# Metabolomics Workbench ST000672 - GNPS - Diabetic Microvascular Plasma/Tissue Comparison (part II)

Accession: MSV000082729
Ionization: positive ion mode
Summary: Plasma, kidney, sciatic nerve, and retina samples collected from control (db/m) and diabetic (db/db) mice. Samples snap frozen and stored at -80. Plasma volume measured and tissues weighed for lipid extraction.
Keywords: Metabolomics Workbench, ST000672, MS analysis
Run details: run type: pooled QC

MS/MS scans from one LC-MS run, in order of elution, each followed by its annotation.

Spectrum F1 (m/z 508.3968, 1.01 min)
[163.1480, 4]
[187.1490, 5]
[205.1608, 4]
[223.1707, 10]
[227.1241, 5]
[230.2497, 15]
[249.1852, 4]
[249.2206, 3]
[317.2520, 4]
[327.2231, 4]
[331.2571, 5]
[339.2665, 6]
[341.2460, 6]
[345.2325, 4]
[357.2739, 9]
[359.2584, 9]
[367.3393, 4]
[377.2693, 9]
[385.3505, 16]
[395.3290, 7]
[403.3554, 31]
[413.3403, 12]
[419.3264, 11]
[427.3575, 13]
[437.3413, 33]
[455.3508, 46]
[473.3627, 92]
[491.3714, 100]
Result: Ion C30H54NO5+, likely [M+NH4]+ of C30H50O5; structure open. Confidence 0.96.
Annotated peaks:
- 491.3714: C30H51O5+ (NH3 lost)
- 473.3627: C30H49O4+ (H2O + NH3 lost)
- 455.3508: C30H47O3+ (2 H2O + NH3 lost)
- 437.3413: C30H45O2+ (H9NO3 lost)
- 427.3575: C29H47O2+ (CH7NO3 lost)
- 413.3403: C28H45O2+ (C2H9NO3 lost)
- 403.3554: C27H47O2+ (C3H7NO3 lost)
- 395.3290: C28H43O+ (C2H11NO4 lost)
- 377.2693: C23H37O4+ (C7H17NO lost)
- 230.2497: C14H32NO+
- 223.1707: C14H23O2+
- 187.1490: C14H19+
- 163.1480: C12H19+

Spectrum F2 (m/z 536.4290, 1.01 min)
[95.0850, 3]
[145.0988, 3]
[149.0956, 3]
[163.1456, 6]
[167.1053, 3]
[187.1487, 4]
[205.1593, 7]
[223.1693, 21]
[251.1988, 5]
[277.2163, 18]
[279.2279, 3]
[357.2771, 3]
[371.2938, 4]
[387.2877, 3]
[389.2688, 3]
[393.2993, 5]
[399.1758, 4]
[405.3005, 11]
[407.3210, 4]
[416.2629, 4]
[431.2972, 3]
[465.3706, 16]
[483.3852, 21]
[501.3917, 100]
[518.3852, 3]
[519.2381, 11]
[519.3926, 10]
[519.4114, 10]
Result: Ion C32H58NO5+, likely [M+NH4]+ of C32H54O5; structure open. Confidence 0.93.
Annotated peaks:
- 501.3917: C32H53O4+ (H2O + NH3 lost)
- 483.3852: C32H51O3+ (2 H2O + NH3 lost)
- 465.3706: C32H49O2+ (H9NO3 lost)
- 405.3005: C25H41O4+ (C7H17NO lost)
- 393.2993: C24H41O4+ (C8H17NO lost)
- 277.2163: C18H29O2+
- 223.1693: C14H23O2+
- 205.1593: C14H21O+
- 187.1487: C14H19+

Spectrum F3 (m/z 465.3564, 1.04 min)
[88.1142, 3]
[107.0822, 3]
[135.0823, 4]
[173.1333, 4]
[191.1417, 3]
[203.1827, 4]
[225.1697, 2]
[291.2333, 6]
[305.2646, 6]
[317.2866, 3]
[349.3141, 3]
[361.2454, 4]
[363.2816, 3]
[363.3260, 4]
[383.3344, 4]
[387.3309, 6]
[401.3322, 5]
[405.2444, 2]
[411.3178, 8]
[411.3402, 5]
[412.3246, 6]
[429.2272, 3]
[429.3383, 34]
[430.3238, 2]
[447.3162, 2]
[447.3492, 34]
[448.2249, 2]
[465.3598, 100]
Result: Ion formula C28H49O5+; adduct and structure open. Confidence 0.91.
Annotated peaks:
- 465.3598: C28H49O5+ (precursor)
- 447.3492: C28H47O4+ (H2O lost)
- 429.3383: C28H45O3+ (2 H2O lost)
- 363.3260: C24H43O2+ (C4H6O3 lost)
- 291.2333: C19H31O2+ (C9H18O3 lost)
- 173.1333: C13H17+

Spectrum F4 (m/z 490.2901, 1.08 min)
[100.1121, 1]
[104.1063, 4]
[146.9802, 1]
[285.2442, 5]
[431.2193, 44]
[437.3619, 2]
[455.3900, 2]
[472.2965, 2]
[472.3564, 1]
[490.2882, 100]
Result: [M+Na]+ of LPC 14:0, C22H46NO7P. Confidence 0.91.
Annotated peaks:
- 490.2882: C22H46NNaO7P+ (precursor)
- 431.2193: C19H37NaO7P+ (C3H9N lost)
- 285.2442: C17H33O3+
- 104.1063: C5H14NO+

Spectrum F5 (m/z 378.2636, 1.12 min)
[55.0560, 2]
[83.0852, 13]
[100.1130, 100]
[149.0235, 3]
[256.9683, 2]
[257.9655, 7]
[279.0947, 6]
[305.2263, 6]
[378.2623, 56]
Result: Ion C22H36NO4+, likely [M+H]+ of C22H35NO4; structure open. Confidence 0.94.
Annotated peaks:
- 378.2623: C22H36NO4+ (precursor)
- 100.1130: C6H14N+
- 83.0852: C6H11+

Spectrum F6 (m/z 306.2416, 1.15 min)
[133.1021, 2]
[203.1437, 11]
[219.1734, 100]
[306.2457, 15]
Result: Ion formula C19H32NO2+; adduct and structure open. Confidence 0.99.
Annotated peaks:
- 306.2457: C19H32NO2+ (precursor)
- 219.1734: C15H23O+ (C4H9NO lost)
- 203.1437: C14H19O+ (C5H13NO lost)

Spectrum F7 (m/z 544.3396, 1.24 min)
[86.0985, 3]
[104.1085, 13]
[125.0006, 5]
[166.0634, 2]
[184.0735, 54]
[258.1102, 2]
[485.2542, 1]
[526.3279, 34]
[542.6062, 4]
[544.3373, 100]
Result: [M+H]+ of LPC 20:4, C28H50NO7P (rule-based lipid annotation). The chain is known only by its carbons and double bonds.
Annotated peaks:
- 544.3373: C28H51NO7P+ (precursor)
- 526.3279: C28H49NO6P+ (H2O lost)
- 184.0735: C5H15NO4P+
- 125.0006: C2H6O4P+

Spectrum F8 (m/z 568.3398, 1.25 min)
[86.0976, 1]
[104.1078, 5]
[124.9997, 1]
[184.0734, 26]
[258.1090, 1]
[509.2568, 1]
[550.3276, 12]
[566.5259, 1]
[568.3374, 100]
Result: LPC 22:6, C30H50NO7P, [M+H]+; lysophosphatidylcholine by its class-specific fragments.
Annotated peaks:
- 568.3374: C30H51NO7P+ (precursor)
- 550.3276: C30H49NO6P+ (H2O lost)
- 184.0734: C5H15NO4P+
- 124.9997: C2H6O4P+
- 104.1078: C5H14NO+
- 86.0976: C5H12N+

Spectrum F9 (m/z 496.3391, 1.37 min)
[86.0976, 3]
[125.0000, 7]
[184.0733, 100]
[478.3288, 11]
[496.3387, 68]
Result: Ion formula C24H51NO7P+; adduct and structure open. Confidence 0.99.
Annotated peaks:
- 496.3387: C24H51NO7P+ (precursor)
- 478.3288: C24H49NO6P+ (H2O lost)
- 184.0733: C5H15NO4P+
- 125.0000: C2H6O4P+

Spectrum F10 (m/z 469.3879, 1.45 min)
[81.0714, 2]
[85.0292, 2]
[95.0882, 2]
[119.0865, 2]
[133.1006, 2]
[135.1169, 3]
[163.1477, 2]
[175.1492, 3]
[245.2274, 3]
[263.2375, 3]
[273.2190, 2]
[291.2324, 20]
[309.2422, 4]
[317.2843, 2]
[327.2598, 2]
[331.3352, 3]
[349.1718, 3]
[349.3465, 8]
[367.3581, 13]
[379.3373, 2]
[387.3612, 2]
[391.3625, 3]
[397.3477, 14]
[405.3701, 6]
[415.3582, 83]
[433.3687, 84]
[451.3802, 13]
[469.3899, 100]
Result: Ion C28H53O5+, likely [M+H]+ of C28H52O5; structure open. Confidence 0.87.
Annotated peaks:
- 469.3899: C28H53O5+ (precursor)
- 451.3802: C28H51O4+ (H2O lost)
- 433.3687: C28H49O3+ (2 H2O lost)
- 415.3582: C28H47O2+ (3 H2O lost)
- 397.3477: C28H45O+ (H8O4 lost)
- 367.3581: C24H47O2+ (C4H6O3 lost)
- 349.3465: C24H45O+ (C4H8O4 lost)
- 309.2422: C19H33O3+ (C9H20O2 lost)

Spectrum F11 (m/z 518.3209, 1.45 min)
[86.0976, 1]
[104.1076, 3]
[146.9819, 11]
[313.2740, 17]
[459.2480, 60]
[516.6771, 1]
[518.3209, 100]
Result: Ion formula C24H50NNaO7P+; adduct and structure open. Confidence 1.00.
Annotated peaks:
- 518.3209: C24H50NNaO7P+ (precursor)
- 459.2480: C21H41NaO7P+ (C3H9N lost)
- 313.2740: C19H37O3+
- 146.9819: C2H5NaO4P+
- 104.1076: C5H14NO+

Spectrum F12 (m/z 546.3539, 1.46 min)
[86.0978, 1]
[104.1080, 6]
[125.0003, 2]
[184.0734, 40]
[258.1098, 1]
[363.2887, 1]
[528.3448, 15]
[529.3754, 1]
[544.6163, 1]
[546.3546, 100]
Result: Lipid: LPC 20:3 (C28H52NO7P, [M+H]+).
Annotated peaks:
- 546.3546: C28H53NO7P+ (precursor)
- 528.3448: C28H51NO6P+ (H2O lost)
- 184.0734: C5H15NO4P+
- 125.0003: C2H6O4P+
- 104.1080: C5H14NO+

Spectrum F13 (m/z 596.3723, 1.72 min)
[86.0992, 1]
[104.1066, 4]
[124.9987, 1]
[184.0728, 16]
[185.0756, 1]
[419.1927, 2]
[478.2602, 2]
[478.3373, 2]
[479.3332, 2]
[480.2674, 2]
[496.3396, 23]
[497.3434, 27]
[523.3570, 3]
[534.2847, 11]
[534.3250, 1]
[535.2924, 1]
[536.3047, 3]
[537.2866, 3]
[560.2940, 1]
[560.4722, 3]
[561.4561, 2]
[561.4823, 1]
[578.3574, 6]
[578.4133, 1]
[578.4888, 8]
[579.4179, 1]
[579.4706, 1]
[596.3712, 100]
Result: lysophosphatidylcholine; LPC 24:6; C32H54NO7P; [M+H]+. The chain is known only by its carbons and double bonds.
Annotated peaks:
- 596.3712: C32H55NO7P+ (precursor)
- 523.3570: C30H52O5P+ (C2H3NO2 lost)
- 496.3396: C24H51NO7P+ (C8H4 lost)
- 480.2674: C29H39NO3P+ (C3H16O4 lost)
- 184.0728: C5H15NO4P+
- 104.1066: C5H14NO+

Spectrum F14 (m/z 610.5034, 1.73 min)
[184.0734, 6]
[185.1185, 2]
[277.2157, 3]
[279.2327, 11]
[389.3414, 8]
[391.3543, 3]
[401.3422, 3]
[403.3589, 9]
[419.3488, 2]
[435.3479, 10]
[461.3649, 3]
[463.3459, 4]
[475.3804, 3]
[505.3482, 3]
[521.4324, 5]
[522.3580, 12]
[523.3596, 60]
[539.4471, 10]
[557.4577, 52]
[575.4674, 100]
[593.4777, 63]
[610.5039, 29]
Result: Ion C36H68NO6+, likely [M+NH4]+ of C36H64O6; structure open. Confidence 0.95.
Annotated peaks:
- 610.5039: C36H68NO6+ (precursor)
- 593.4777: C36H65O6+ (NH3 lost)
- 575.4674: C36H63O5+ (H2O + NH3 lost)
- 557.4577: C36H61O4+ (2 H2O + NH3 lost)
- 539.4471: C36H59O3+ (H9NO3 lost)
- 435.3479: C27H47O4+ (C9H21NO2 lost)
- 403.3589: C27H47O2+
- 389.3414: C26H45O2+
- 279.2327: C18H31O2+

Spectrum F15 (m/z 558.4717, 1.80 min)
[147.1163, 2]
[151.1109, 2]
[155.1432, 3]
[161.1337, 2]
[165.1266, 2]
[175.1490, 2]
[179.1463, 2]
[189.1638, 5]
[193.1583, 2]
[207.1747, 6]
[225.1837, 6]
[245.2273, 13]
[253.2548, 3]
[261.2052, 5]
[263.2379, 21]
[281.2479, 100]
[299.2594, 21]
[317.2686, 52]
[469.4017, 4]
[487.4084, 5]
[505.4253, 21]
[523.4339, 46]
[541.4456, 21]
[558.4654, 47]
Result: Ion formula probably C32H64NO6+. Confidence 0.89.
Annotated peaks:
- 541.4456: C32H61O6+ (NH3 lost)
- 523.4339: C32H59O5+ (H2O + NH3 lost)
- 505.4253: C32H57O4+ (2 H2O + NH3 lost)
- 317.2686: C18H37O4+
- 299.2594: C18H35O3+
- 281.2479: C18H33O2+
- 263.2379: C18H31O+
- 261.2052: C14H29O4+
- 245.2273: C18H29+
- 207.1747: C14H23O+
- 189.1638: C14H21+

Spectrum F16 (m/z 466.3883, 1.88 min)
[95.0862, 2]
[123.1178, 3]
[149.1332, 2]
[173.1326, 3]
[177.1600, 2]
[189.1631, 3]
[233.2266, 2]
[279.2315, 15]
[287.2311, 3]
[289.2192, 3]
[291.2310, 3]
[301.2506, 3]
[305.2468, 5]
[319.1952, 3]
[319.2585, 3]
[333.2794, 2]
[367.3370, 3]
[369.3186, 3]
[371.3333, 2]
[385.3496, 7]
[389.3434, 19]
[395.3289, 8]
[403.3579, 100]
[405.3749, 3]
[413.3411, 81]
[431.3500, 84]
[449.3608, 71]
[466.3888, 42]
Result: Ion formula C28H52NO4+; adduct and structure open. Confidence 1.00.
Annotated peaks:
- 466.3888: C28H52NO4+ (precursor)
- 449.3608: C28H49O4+ (NH3 lost)
- 431.3500: C28H47O3+ (H2O + NH3 lost)
- 413.3411: C28H45O2+ (2 H2O + NH3 lost)
- 403.3579: C27H47O2+ (CH5NO2 lost)
- 389.3434: C26H45O2+ (C2H7NO2 lost)
- 385.3496: C27H45O+ (CH7NO3 lost)
- 305.2468: C20H33O2+ (C8H19NO2 lost)
- 279.2315: C18H31O2+ (C10H21NO2 lost)

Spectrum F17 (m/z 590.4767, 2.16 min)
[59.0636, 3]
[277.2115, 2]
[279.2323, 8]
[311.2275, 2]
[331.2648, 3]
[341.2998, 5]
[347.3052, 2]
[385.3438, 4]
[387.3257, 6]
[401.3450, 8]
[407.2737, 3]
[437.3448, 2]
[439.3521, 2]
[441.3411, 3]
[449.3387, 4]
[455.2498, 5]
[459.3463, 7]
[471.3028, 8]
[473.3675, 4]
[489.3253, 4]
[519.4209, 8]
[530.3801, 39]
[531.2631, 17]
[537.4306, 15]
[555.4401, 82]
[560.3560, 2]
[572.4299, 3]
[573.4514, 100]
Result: Ion C36H64NO5+, likely [M+NH4]+ of C36H60O5; structure open. Confidence 0.92.
Annotated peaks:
- 573.4514: C36H61O5+ (NH3 lost)
- 555.4401: C36H59O4+ (H2O + NH3 lost)
- 537.4306: C36H57O3+ (2 H2O + NH3 lost)
- 519.4209: C36H55O2+ (H9NO3 lost)
- 459.3463: C29H47O4+ (C7H17NO lost)
- 387.3257: C26H43O2+
- 279.2323: C18H31O2+

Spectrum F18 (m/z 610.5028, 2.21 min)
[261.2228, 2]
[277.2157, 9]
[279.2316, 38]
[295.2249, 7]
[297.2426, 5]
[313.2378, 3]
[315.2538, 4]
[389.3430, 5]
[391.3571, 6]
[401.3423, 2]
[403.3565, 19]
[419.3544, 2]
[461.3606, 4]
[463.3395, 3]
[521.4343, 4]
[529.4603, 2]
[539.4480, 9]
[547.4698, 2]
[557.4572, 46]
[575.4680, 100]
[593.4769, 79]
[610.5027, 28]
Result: Ion C36H68NO6+, likely [M+NH4]+ of C36H64O6; structure open. Confidence 0.99.
Annotated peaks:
- 610.5027: C36H68NO6+ (precursor)
- 593.4769: C36H65O6+ (NH3 lost)
- 575.4680: C36H63O5+ (H2O + NH3 lost)
- 557.4572: C36H61O4+ (2 H2O + NH3 lost)
- 539.4480: C36H59O3+ (H9NO3 lost)
- 521.4343: C36H57O2+ (H11NO4 lost)
- 403.3565: C27H47O2+
- 391.3571: C26H47O2+
- 389.3430: C26H45O2+
- 315.2538: C18H35O4+
- 297.2426: C18H33O3+
- 279.2316: C18H31O2+
- 277.2157: C18H29O2+

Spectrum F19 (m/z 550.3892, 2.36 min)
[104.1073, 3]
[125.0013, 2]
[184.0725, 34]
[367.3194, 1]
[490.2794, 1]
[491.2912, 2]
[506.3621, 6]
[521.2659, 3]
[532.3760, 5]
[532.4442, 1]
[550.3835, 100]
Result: [M+H]+ of LPC 20:1, C28H56NO7P. Confidence 0.96.
Annotated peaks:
- 550.3835: C28H57NO7P+ (precursor)
- 532.3760: C28H55NO6P+ (H2O lost)
- 506.3621: C26H53NO6P+ (C2H4O lost)
- 184.0725: C5H15NO4P+
- 104.1073: C5H14NO+

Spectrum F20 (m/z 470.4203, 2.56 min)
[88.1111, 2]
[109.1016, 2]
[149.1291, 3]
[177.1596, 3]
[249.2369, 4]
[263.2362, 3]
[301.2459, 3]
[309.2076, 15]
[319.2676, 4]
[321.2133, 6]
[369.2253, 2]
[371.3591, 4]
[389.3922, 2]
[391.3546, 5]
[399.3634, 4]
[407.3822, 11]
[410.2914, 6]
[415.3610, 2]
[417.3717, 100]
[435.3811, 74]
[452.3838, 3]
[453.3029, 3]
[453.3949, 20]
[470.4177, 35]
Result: Ion formula C28H56NO4+; adduct and structure open. Confidence 0.98.
Annotated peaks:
- 470.4177: C28H56NO4+ (precursor)
- 453.3949: C28H53O4+ (NH3 lost)
- 435.3811: C28H51O3+ (H2O + NH3 lost)
- 417.3717: C28H49O2+ (2 H2O + NH3 lost)
- 399.3634: C28H47O+ (H9NO3 lost)

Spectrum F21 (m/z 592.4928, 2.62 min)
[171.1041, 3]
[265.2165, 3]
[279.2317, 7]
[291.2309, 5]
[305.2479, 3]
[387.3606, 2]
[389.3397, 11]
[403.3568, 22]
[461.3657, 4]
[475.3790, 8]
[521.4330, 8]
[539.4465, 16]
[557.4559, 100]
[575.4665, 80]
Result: Ion C36H66NO5+, likely [M+NH4]+ of C36H62O5; structure open. Confidence 0.93.
Annotated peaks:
- 575.4665: C36H63O5+ (NH3 lost)
- 557.4559: C36H61O4+ (H2O + NH3 lost)
- 539.4465: C36H59O3+ (2 H2O + NH3 lost)
- 521.4330: C36H57O2+ (H9NO3 lost)
- 475.3790: C30H51O4+ (C6H15NO lost)
- 461.3657: C29H49O4+ (C7H17NO lost)
- 403.3568: C27H47O2+ (C9H19NO3 lost)
- 389.3397: C26H45O2+
- 291.2309: C19H31O2+
- 279.2317: C18H31O2+

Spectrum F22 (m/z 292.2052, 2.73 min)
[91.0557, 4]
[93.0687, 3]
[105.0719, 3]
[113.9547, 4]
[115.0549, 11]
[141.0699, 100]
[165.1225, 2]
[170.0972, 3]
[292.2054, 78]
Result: Ion formula C21H26N+; adduct and structure open. Class: Naphthalenes. Confidence 0.99.
Annotated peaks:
- 292.2054: C21H26N+ (precursor)
- 141.0699: C11H9+ (C10H17N lost)
- 115.0549: C9H7+ (C12H19N lost)
